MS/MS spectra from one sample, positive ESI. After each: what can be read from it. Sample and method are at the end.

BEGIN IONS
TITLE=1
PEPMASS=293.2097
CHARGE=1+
55.0545 64 C4H7+
67.0535 24 C5H7+
69.0697 11 C5H9+
71.0857 17 C5H11+
79.0551 20
81.0695 16 C6H9+
83.0853 16 C6H11+
93.0689 12 C7H9+
95.0859 39 C7H11+
97.1015 23 C7H13+
107.0843 23 C8H11+
109.1014 37 C8H13+
117.0696 18 C9H9+
119.0844 21 C9H11+
121.1002 46 C9H13+
123.1168 40 C9H15+
130.0769 13 C10H10+•
131.0829 12
133.1000 17 C10H13+
135.1146 16
141.0913 12 C8H13O2+
145.0992 35
147.1165 35 C11H15+
149.0227 35
157.1023 21
161.1307 11
163.0349 13
163.1074 23
171.1162 18
173.0963 14
177.1235 24
209.1167 13 C12H17O3+
233.1530 11 C15H21O2+
257.1854 25
275.2007 46 C18H27O2+
293.2090 100 precursor
END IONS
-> Formula only (level 4): ion C18H29O3+; adduct uncertain. tR 35.5 min.

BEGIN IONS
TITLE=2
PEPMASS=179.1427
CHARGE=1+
41.0390 25 C3H5+
43.0181 18 C2H3O+
55.0547 5 C4H7+
57.0700 45 C4H9+
67.0544 9 C5H7+
77.0387 3
79.0546 13 C6H7+
81.0700 6 C6H9+
85.0652 9 C5H9O+
93.0699 2
95.0852 10 C7H11+
105.0688 4
109.0645 57 C7H9O+
119.0834 3
122.0724 24 C8H10O+•
123.0801 100 C8H11O+
179.1426 72 precursor
END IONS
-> The ion is C12H19O+. Confidence 1.00. tR 35.2 min.

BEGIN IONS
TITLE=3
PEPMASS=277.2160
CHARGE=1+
41.0396 6
43.0542 16 C3H7+
45.0337 3
55.0546 22 C4H7+
57.0696 5 C4H9+
67.0548 33 C5H7+
69.0703 29 C5H9+
71.0487 4 C4H7O+
77.0386 7 C6H5+
79.0539 45 C6H7+
81.0698 25 C6H9+
83.0855 11 C6H11+
85.0646 3
91.0545 15 C7H7+
93.0700 100 C7H9+
95.0859 26 C7H11+
97.0650 5 C6H9O+
97.1008 8 C7H13+
105.0696 10 C8H9+
107.0856 49 C8H11+
109.1009 18 C8H13+
117.0721 3
119.0852 9 C9H11+
121.1007 52 C9H13+
123.1158 5 C9H15+
131.0846 4
133.1017 13 C10H13+
135.1162 47 C10H15+
147.1156 5 C11H15+
149.1319 16 C11H17+
159.1135 4
161.1313 3
163.1463 5
205.0892 5
235.1708 4
277.2159 16 precursor
END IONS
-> The ion is C18H29O2+. Confidence 1.00. tR 35.2 min.

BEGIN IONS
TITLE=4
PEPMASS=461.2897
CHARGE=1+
99.0442 2
107.0843 2
109.1003 7 C8H13+
121.1010 4 C9H13+
145.1019 2
147.1170 5 C11H15+
155.0844 5 C12H11+
159.1177 2
173.0959 5 C12H13O+
211.1474 3
251.1787 23 C19H23+
252.1828 3
269.1891 44 C19H25O+
287.1994 100 C19H27O2+
288.2039 5
402.1468 3
407.2585 3
415.2849 6 C26H39O4+
425.2682 6 C27H37O4+
443.2768 2
461.2883 28 precursor
END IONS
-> C27H41O6+; most likely C27H40O6 as [M+H]+. No structure assigned. Likely class: Steroids and steroid derivatives. Confidence 0.97. tR 35.8 min.

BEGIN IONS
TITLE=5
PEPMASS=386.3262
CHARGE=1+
60.0811 18 C3H10N+
85.0285 100 C4H5O2+
144.1022 6 C7H14NO2+
185.1289 2
225.2190 7
327.2533 12 C19H35O4+
386.3250 78 precursor
END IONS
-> Level 3: CAR 15:0 | C22H43NO4 | [M+H]+. Branching and the place of the chain on the backbone are not determined. tR 35.5 min.

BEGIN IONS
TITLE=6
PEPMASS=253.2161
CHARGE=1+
41.0392 16 C3H5+
43.0181 36 C2H3O+
43.0548 25 C3H7+
55.0543 40 C4H7+
57.0336 29 C3H5O+
57.0700 37 C4H9+
67.0543 45 C5H7+
69.0333 2
69.0699 69 C5H9+
71.0487 30 C4H7O+
71.0853 4 C5H11+
73.0377 2
79.0541 8 C6H7+
81.0702 66 C6H9+
83.0858 26 C6H11+
85.0648 11 C5H9O+
93.0689 6 C7H9+
95.0852 100 C7H11+
96.0910 2
97.1007 21 C7H13+
105.0704 7 C8H9+
109.1001 30 C8H13+
113.0954 3
119.0827 4
121.1011 14 C9H13+
123.1157 14 C9H15+
131.0838 3
135.1157 6 C10H15+
139.1124 2
143.1438 2
147.1151 4
151.1483 4
153.1279 3
171.1152 3
189.1643 4
207.2094 3
END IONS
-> The ion is C16H29O2+. Confidence 1.00. tR 35.6 min.

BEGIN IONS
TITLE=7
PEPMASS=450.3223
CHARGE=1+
76.0397 10 C2H6NO2+
135.1172 3
147.1168 3
158.0808 6 C7H12NO3+
161.1318 3
175.1479 2
201.1626 3
203.1429 2
211.1473 3
215.1785 7 C16H23+
229.1579 4
229.1938 3
243.1732 2
243.2098 2
252.1585 2
266.1741 2
278.1746 3
304.1894 3
321.2567 14 C24H33+
332.2204 2
339.2672 28 C24H35O+
340.2709 2
414.3000 100 C26H40NO3+
415.3030 10
432.3106 2
END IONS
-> Glycoursodeoxycholic acid, CC(CCC(=O)NCC(=O)O)C1CCC2C3C(O)CC4CC(O)CCC4(C)C3CCC12C or a close isomer (C26H43NO5, [M+H]+). Likely class: Steroids and steroid derivatives. Confidence 0.98. tR 34.9 min.
Chance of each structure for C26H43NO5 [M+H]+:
glycodeoxycholic acid, CC(CCC(=O)NCC(=O)O)C1CCC2C3CCC4CC(O)CCC4(C)C3CC(O)C12C: 0.30
Glycoursodeoxycholic acid, CC(CCC(=O)NCC(=O)O)C1CCC2C3C(O)CC4CC(O)CCC4(C)C3CCC12C: 0.11
none of these: 0.59

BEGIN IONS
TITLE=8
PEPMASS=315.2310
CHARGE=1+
43.0544 56 C3H7+
57.0700 44 C4H9+
61.0108 40
67.0544 25 C5H7+
69.0699 82 C5H9+
71.0859 34 C5H11+
79.0543 64 C6H7+
81.0697 64 C6H9+
83.0849 25 C6H11+
93.0702 100 C7H9+
95.0853 32 C7H11+
97.1014 39 C7H13+
105.0707 32
107.0489 32 C7H7O+
107.0851 55 C8H11+
111.1156 28 C8H15+
117.0700 31 C9H9+
131.0853 76 C10H11+
143.0843 29 C11H11+
149.1293 31
155.0851 24 C12H11+
157.0629 34
157.1003 36 C12H13+
171.1150 67
185.0928 53
185.1286 38
199.1118 61 C14H15O+
199.1486 42 C15H19+
201.1598 28
227.1125 36
241.0948 79
241.1925 59
255.1091 58
255.2094 53 C19H27+
283.1085 45
315.2314 74 precursor
END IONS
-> The ion is C21H31O2+. Confidence 0.96. tR 35.7 min.

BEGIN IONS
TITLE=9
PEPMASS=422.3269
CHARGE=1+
55.0535 1
60.0810 24 C3H10N+
67.0541 8 C5H7+
69.0702 2 C5H9+
81.0698 16 C6H9+
83.0858 3 C6H11+
85.0284 48 C4H5O2+
95.0854 14 C7H11+
107.0843 1
109.1011 11 C8H13+
119.0883 1
121.1006 3 C9H13+
123.1171 4 C9H15+
133.1004 1
135.1169 1
137.1320 4 C10H17+
144.1012 6 C7H14NO2+
145.1018 1
147.1174 2
149.1307 2
165.1618 1
177.1636 1
201.1664 2
213.1109 1
239.1251 1
279.2284 1
293.1711 2
363.2547 2
422.3252 100 precursor
END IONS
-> [M+H]+ of CAR 18:3, C25H43NO4 (rule-based lipid annotation). The chain is known only by its carbons and double bonds. tR 34.7 min.

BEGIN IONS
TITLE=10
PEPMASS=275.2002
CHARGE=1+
55.0544 27 C4H7+
67.0542 59 C5H7+
69.0691 23 C5H9+
79.0544 49 C6H7+
81.0694 49 C6H9+
83.0857 28 C6H11+
85.0658 15
91.0545 97 C7H7+
93.0696 64 C7H9+
95.0851 39 C7H11+
97.1025 13
105.0692 48 C8H9+
107.0490 16 C7H7O+
107.0854 23 C8H11+
111.0809 18 C7H11O+
117.0694 49 C9H9+
119.0848 79 C9H11+
121.1013 52 C9H13+
125.0962 15 C8H13O+
131.0839 38
133.1012 89 C10H13+
135.0802 32 C9H11O+
135.1164 27 C10H15+
145.1010 53 C11H13+
147.1168 52 C11H15+
149.0949 43 C10H13O+
159.1164 40 C12H15+
161.1313 36 C12H17+
163.1098 13
171.1148 17
173.1322 18 C13H17+
175.1484 14 C13H19+
177.1274 37 C12H17O+
239.1771 25
257.1885 27 C18H25O+
275.1984 100 precursor
END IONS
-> The ion is C18H27O2+. Likely class: Fatty Acyls. Confidence 1.00. tR 35.7 min.

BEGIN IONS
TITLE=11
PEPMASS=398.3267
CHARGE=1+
57.0704 2
60.0812 15 C3H10N+
83.0855 2
85.0285 100 C4H5O2+
97.1009 2
144.1013 2
219.2094 3
237.2203 3
339.2510 8 C20H35O4+
398.3249 81 precursor
END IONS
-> [M+H]+ of CAR 16:1, C23H43NO4 (rule-based lipid annotation). tR 35.0 min.

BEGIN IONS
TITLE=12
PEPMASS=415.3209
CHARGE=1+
69.0702 6 C5H9+
81.0702 8 C6H9+
83.0845 5 C6H11+
95.0849 7 C7H11+
97.1013 41 C7H13+
107.0845 5 C8H11+
109.1012 8 C8H13+
119.0848 8 C9H11+
121.1005 5 C9H13+
123.1167 6 C9H15+
131.0861 5 C10H11+
133.1012 13 C10H13+
137.1313 7 C10H17+
145.1004 6 C11H13+
147.1160 10 C11H15+
149.1328 6 C11H17+
151.1108 6 C10H15O+
157.1008 5 C12H13+
159.1157 8 C12H15+
161.1313 9 C12H17+
173.1326 5 C13H17+
191.1782 6 C14H23+
213.1618 5
225.1604 5
253.1938 35 C19H25+
255.2086 16
271.2041 100 C19H27O+
272.2098 7
295.2399 5 C22H31+
309.2564 7 C23H33+
351.3037 58 C26H39+
352.3062 6
369.3137 46 C26H41O+
370.3124 5
397.3112 19 C27H41O2+
415.3192 27 precursor
END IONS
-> The ion is C27H43O3+. Confidence 1.00. tR 35.4 min.

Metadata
Organism or sample type: Homo sapiens
Acquired on: 6545 Q-TOF LC/MS
Study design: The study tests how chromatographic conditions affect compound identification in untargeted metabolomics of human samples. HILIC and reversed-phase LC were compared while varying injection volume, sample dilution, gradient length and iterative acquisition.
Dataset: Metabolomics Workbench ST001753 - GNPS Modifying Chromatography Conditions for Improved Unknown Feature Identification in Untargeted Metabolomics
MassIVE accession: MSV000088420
